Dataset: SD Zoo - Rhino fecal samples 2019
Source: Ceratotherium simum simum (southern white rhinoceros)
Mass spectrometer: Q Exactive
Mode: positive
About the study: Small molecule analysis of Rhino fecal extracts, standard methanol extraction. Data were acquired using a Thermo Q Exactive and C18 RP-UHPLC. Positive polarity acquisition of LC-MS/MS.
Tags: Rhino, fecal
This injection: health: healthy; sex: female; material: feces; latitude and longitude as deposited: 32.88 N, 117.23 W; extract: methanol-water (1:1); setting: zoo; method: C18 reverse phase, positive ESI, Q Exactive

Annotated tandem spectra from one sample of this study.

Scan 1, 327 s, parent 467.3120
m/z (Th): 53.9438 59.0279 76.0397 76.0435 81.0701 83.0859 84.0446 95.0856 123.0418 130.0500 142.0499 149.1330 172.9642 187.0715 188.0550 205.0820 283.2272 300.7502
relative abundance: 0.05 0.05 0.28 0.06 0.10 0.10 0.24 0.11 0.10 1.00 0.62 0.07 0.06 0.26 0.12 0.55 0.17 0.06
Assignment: C25H43N2O6+; most likely C25H42N2O6 as [M+H]+. No structure assigned. Likely class: Carboxylic acids and derivatives.
Fragment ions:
- m/z 76.0397 C2H6NO2+
- m/z 81.0701 C6H9+
- m/z 83.0859 C6H11+
- m/z 84.0446 C4H6NO+
- m/z 95.0856 C7H11+
- m/z 130.0500 C5H8NO3+
- m/z 142.0499 C6H8NO3+
- m/z 149.1330 C11H17+
- m/z 187.0715 C7H11N2O4+
- m/z 188.0550 C7H10NO5+
- m/z 205.0820 C7H13N2O5+
- m/z 283.2272 C17H31O3+ (loss of C8H12N2O3)

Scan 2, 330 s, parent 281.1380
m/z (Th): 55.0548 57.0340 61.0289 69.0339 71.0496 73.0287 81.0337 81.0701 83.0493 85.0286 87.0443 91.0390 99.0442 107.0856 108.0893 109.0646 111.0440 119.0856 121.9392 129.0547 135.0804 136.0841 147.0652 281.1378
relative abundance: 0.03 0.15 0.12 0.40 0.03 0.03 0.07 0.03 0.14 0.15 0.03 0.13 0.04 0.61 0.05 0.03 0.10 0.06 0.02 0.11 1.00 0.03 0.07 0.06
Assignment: The ion is C15H21O5+.
Ranked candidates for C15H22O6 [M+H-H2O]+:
- Cc1ccc(C2OC(CO)C(O)C(C(O)CO)O2)cc1C: 27%
- Cc1ccc(C2OCC(O)C(C(O)C(O)CO)O2)cc1C: 9%
- Cc1ccc(C2OCC(O)C(C(O)C(O)CO)O2)c(C)c1: 7%
- something else: 57%
Fragment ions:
- m/z 57.0340 C3H5O+
- m/z 61.0289 C2H5O2+
- m/z 69.0339 C4H5O+
- m/z 81.0337 C5H5O+
- m/z 83.0493 C5H7O+ (loss of C10H14O4)
- m/z 85.0286 C4H5O2+ (loss of C11H16O3)
- m/z 91.0390 C3H7O3+ (loss of C12H14O2)
- m/z 99.0442 C5H7O2+ (loss of C10H14O3)
- m/z 107.0856 C8H11+ (loss of C7H10O5)
- m/z 111.0440 C6H7O2+ (loss of C9H14O3)
- m/z 119.0856 C9H11+ (loss of C6H10O5)
- m/z 129.0547 C6H9O3+ (loss of C9H12O2)
- m/z 135.0804 C9H11O+ (loss of C6H10O4)
- m/z 147.0652 C6H11O4+ (loss of C9H10O)
- m/z 281.1378 precursor

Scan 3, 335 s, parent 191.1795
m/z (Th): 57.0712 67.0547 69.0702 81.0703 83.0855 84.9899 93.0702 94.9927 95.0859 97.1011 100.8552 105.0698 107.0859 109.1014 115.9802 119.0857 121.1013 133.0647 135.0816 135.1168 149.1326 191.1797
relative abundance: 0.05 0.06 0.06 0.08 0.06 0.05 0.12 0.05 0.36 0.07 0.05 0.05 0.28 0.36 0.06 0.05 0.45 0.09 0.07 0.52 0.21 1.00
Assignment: The ion is C14H23+.
Fragment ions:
- m/z 67.0547 C5H7+ (loss of C9H16)
- m/z 69.0702 C5H9+ (loss of C9H14)
- m/z 81.0703 C6H9+ (loss of C8H14)
- m/z 83.0855 C6H11+ (loss of C8H12)
- m/z 93.0702 C7H9+ (loss of C7H14)
- m/z 95.0859 C7H11+ (loss of C7H12)
- m/z 97.1011 C7H13+ (loss of C7H10)
- m/z 105.0698 C8H9+ (loss of C6H14)
- m/z 107.0859 C8H11+ (loss of C6H12)
- m/z 109.1014 C8H13+ (loss of C6H10)
- m/z 119.0857 C9H11+ (loss of C5H12)
- m/z 121.1013 C9H13+ (loss of C5H10)
- m/z 135.1168 C10H15+ (loss of C4H8)
- m/z 149.1326 C11H17+ (loss of C3H6)
- m/z 191.1797 precursor

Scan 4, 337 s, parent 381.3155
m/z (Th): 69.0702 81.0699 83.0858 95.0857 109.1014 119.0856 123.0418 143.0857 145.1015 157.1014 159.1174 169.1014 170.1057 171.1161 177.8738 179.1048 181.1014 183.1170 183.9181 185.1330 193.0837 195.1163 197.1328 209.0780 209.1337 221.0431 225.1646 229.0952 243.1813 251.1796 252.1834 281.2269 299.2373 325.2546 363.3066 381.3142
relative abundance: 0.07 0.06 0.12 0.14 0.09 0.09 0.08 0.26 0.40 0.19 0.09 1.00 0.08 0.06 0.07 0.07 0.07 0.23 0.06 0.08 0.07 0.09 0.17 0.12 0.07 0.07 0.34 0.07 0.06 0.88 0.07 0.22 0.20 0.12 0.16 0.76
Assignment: The ion is C27H41O+.
Fragment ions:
- m/z 69.0702 C5H9+
- m/z 81.0699 C6H9+
- m/z 83.0858 C6H11+
- m/z 95.0857 C7H11+
- m/z 109.1014 C8H13+
- m/z 119.0856 C9H11+
- m/z 143.0857 C11H11+
- m/z 145.1015 C11H13+
- m/z 157.1014 C12H13+
- m/z 159.1174 C12H15+
- m/z 169.1014 C13H13+
- m/z 171.1161 C13H15+
- m/z 181.1014 C14H13+
- m/z 183.1170 C14H15+ (loss of C13H26O)
- m/z 185.1330 C14H17+ (loss of C13H24O)
- m/z 195.1163 C15H15+ (loss of C12H26O)
- m/z 197.1328 C15H17+ (loss of C12H24O)
- m/z 225.1646 C17H21+ (loss of C10H20O)
- m/z 251.1796 C19H23+ (loss of C8H18O)
- m/z 281.2269 C21H29+ (loss of C6H12O)
- m/z 299.2373 C21H31O+ (loss of C6H10)
- m/z 381.3142 precursor

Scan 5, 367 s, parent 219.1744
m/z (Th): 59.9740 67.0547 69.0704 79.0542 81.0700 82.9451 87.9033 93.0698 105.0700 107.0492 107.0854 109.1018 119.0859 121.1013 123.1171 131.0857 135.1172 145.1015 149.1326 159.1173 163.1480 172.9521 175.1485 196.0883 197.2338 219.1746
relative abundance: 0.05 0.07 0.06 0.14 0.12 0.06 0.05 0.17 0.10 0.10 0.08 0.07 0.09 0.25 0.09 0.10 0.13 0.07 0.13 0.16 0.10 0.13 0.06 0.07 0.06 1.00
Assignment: The ion is C15H23O+.
Fragment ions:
- m/z 67.0547 C5H7+ (loss of C10H16O)
- m/z 69.0704 C5H9+ (loss of C10H14O)
- m/z 79.0542 C6H7+ (loss of C9H16O)
- m/z 81.0700 C6H9+ (loss of C9H14O)
- m/z 93.0698 C7H9+ (loss of C8H14O)
- m/z 105.0700 C8H9+ (loss of C7H14O)
- m/z 107.0492 C7H7O+ (loss of C8H16)
- m/z 107.0854 C8H11+ (loss of C7H12O)
- m/z 109.1018 C8H13+ (loss of C7H10O)
- m/z 119.0859 C9H11+ (loss of C6H12O)
- m/z 121.1013 C9H13+ (loss of C6H10O)
- m/z 123.1171 C9H15+ (loss of C6H8O)
- m/z 131.0857 C10H11+ (loss of C5H12O)
- m/z 135.1172 C10H15+ (loss of C5H8O)
- m/z 145.1015 C11H13+ (loss of C4H10O)
- m/z 149.1326 C11H17+ (loss of C4H6O)
- m/z 159.1173 C12H15+ (loss of C3H8O)
- m/z 163.1480 C12H19+ (loss of C3H4O)
- m/z 175.1485 C13H19+ (loss of C2H4O)
- m/z 219.1746 precursor

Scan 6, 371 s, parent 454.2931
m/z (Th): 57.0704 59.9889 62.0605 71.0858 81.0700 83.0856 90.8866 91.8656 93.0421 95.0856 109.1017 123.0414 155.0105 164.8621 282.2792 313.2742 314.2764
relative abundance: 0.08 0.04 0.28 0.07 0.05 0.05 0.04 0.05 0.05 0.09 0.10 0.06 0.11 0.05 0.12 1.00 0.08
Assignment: [M+H]+ of LPE 16:0, C21H44NO7P (rule-based lipid annotation).
Fragment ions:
- m/z 57.0704 C4H9+
- m/z 62.0605 C2H8NO+
- m/z 71.0858 C5H11+
- m/z 81.0700 C6H9+
- m/z 83.0856 C6H11+
- m/z 95.0856 C7H11+
- m/z 109.1017 C8H13+
- m/z 155.0105 C3H8O5P+
- m/z 282.2792 C18H36NO+ (loss of C3H9O6P)
- m/z 313.2742 C19H37O3+ (loss of C2H8NO4P)

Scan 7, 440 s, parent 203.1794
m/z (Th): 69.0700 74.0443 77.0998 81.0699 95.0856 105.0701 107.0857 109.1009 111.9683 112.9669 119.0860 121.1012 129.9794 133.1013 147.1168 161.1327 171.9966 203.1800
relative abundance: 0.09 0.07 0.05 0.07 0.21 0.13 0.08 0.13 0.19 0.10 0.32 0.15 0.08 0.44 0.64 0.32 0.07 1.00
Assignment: The ion is C15H23+.
Fragment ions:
- m/z 69.0700 C5H9+ (loss of C10H14)
- m/z 81.0699 C6H9+ (loss of C9H14)
- m/z 95.0856 C7H11+ (loss of C8H12)
- m/z 105.0701 C8H9+ (loss of C7H14)
- m/z 107.0857 C8H11+ (loss of C7H12)
- m/z 109.1009 C8H13+ (loss of C7H10)
- m/z 119.0860 C9H11+ (loss of C6H12)
- m/z 121.1012 C9H13+ (loss of C6H10)
- m/z 133.1013 C10H13+ (loss of C5H10)
- m/z 147.1168 C11H15+ (loss of C4H8)
- m/z 161.1327 C12H17+ (loss of C3H6)
- m/z 203.1800 precursor

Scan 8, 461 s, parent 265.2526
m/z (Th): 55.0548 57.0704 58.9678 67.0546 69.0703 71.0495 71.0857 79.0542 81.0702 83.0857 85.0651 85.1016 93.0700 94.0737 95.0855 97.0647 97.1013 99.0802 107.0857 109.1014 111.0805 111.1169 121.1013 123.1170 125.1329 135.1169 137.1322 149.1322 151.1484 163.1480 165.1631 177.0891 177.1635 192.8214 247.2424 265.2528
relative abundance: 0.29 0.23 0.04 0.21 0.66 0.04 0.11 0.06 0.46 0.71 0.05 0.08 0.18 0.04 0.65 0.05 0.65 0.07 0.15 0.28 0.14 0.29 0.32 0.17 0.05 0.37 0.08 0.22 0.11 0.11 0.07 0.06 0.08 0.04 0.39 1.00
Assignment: The ion is C18H33O+. Likely class: Fatty Acyls.
Fragment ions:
- m/z 55.0548 C4H7+
- m/z 57.0704 C4H9+
- m/z 67.0546 C5H7+ (loss of C13H26O)
- m/z 69.0703 C5H9+ (loss of C13H24O)
- m/z 71.0495 C4H7O+ (loss of C14H26)
- m/z 71.0857 C5H11+ (loss of C13H22O)
- m/z 79.0542 C6H7+ (loss of C12H26O)
- m/z 81.0702 C6H9+ (loss of C12H24O)
- m/z 83.0857 C6H11+ (loss of C12H22O)
- m/z 85.0651 C5H9O+ (loss of C13H24)
- m/z 85.1016 C6H13+ (loss of C12H20O)
- m/z 93.0700 C7H9+ (loss of C11H24O)
- m/z 95.0855 C7H11+ (loss of C11H22O)
- m/z 97.0647 C6H9O+ (loss of C12H24)
- m/z 97.1013 C7H13+ (loss of C11H20O)
- m/z 99.0802 C6H11O+ (loss of C12H22)
- m/z 107.0857 C8H11+ (loss of C10H22O)
- m/z 109.1014 C8H13+ (loss of C10H20O)
- m/z 111.0805 C7H11O+ (loss of C11H22)
- m/z 111.1169 C8H15+ (loss of C10H18O)
- m/z 121.1013 C9H13+ (loss of C9H20O)
- m/z 123.1170 C9H15+ (loss of C9H18O)
- m/z 125.1329 C9H17+ (loss of C9H16O)
- m/z 135.1169 C10H15+ (loss of C8H18O)
- m/z 137.1322 C10H17+ (loss of C8H16O)
- m/z 149.1322 C11H17+ (loss of C7H16O)
- m/z 151.1484 C11H19+ (loss of C7H14O)
- m/z 163.1480 C12H19+ (loss of C6H14O)
- m/z 165.1631 C12H21+ (loss of C6H12O)
- m/z 177.1635 C13H21+ (loss of C5H12O)
- m/z 247.2424 C18H31+ (loss of H2O)
- m/z 265.2528 precursor

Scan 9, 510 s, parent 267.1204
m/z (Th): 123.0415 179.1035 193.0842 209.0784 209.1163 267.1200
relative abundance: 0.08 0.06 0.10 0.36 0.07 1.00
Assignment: The ion is C12H20NaO5+.
Fragment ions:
- m/z 123.0415 C5H8NaO2+ (loss of C7H12O3)
- m/z 179.1035 C9H16NaO2+ (loss of C3H4O3)
- m/z 193.0842 C9H14NaO3+ (loss of C3H6O2)
- m/z 209.0784 C9H14NaO4+ (loss of C3H6O)
- m/z 267.1200 precursor

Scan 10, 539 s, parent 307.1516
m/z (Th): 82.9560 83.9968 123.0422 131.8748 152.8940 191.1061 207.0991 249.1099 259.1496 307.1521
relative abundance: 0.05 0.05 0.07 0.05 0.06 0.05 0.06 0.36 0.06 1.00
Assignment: The ion is C15H24NaO5+.
Fragment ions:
- m/z 123.0422 C5H8NaO2+ (loss of C10H16O3)
- m/z 191.1061 C12H15O2+ (loss of C3H9NaO3)
- m/z 207.0991 C10H16NaO3+ (loss of C5H8O2)
- m/z 249.1099 C12H18NaO4+ (loss of C3H6O)
- m/z 307.1521 precursor

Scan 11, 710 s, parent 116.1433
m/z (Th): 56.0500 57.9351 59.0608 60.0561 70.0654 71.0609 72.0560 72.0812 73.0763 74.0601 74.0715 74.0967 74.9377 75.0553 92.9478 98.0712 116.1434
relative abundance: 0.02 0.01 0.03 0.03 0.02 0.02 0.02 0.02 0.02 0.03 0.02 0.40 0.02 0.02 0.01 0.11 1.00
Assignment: C7H18N+; most likely C7H17N as [M+H]+. No structure assigned. Likely class: Organonitrogen compounds.
Fragment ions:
- m/z 72.0812 C4H10N+ (loss of C3H8)
- m/z 74.0967 C4H12N+ (loss of C3H6)
- m/z 116.1434 precursor
